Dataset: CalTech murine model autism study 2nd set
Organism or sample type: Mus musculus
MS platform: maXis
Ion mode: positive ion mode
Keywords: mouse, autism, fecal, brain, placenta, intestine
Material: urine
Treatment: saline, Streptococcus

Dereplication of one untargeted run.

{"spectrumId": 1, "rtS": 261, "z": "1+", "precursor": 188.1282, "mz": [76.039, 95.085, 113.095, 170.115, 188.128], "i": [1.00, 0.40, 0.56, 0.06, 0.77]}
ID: Likely formula C9H17NO3 ([M+H]+, ion C9H18NO3+). Class: Carboxylic acids and derivatives. (p = 0.97).
Assigned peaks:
  76.039 C2H6NO2+
  95.085 C7H11+ loss of C2H7NO3
  113.095 C7H13O+ loss of C2H5NO2
  188.128 C9H18NO3+ (precursor)
Ranked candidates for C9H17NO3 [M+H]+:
  N-Heptanoylglycine, CCCCCCC(=O)NCC(=O)O (0.08)
  4-methylhexanoylglycine, CCC(C)CCC(=O)NCC(=O)O (0.03)
  none of these (0.89)

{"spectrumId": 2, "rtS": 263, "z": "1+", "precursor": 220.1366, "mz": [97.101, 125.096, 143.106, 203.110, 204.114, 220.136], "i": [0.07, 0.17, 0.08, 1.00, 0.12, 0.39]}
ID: Ion formula probably C10H22NO2S+. This ion alone may not settle the call. (p = 0.67).
Assigned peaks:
  97.101 C7H13+
  125.096 C8H13O+ loss of C2H9NOS
  143.106 C8H15O2+ loss of C2H7NS
  203.110 C10H19O2S+ loss of NH3
  220.136 C10H22NO2S+ (precursor)

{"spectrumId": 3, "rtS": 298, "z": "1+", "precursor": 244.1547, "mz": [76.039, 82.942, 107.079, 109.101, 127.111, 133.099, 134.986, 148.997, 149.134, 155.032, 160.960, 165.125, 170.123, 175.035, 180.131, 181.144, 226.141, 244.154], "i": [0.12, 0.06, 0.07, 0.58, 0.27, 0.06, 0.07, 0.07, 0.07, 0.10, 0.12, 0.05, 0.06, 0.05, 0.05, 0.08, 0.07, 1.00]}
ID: Ion formula C12H22NO4+; adduct and structure open. (p = 0.98).
Assigned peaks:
  76.039 C2H6NO2+
  109.101 C8H13+
  127.111 C8H15O+
  149.134 C11H17+ loss of CH5NO4
  244.154 C12H22NO4+ (precursor)

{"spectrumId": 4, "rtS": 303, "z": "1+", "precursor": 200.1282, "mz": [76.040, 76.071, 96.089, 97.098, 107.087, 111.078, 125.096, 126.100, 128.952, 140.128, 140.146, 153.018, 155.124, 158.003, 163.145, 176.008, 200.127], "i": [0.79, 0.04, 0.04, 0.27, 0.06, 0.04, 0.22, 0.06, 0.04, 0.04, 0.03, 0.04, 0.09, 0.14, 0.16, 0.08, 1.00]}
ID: Likely formula C10H17NO3 ([M+H]+, ion C10H18NO3+). Class: Carboxylic acids and derivatives. (p = 0.96).
Assigned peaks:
  76.040 C2H6NO2+
  107.087 C8H11+ loss of C2H7NO3
  125.096 C8H13O+ loss of C2H5NO2
  200.127 C10H18NO3+ (precursor)

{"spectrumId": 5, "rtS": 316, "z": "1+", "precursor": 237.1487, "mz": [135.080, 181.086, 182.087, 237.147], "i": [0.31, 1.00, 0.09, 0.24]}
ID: Ion formula C14H21O3+; adduct and structure open. (p = 1.00).
Assigned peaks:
  135.080 C9H11O+
  181.086 C10H13O3+ loss of C4H8
  237.147 C14H21O3+ (precursor)
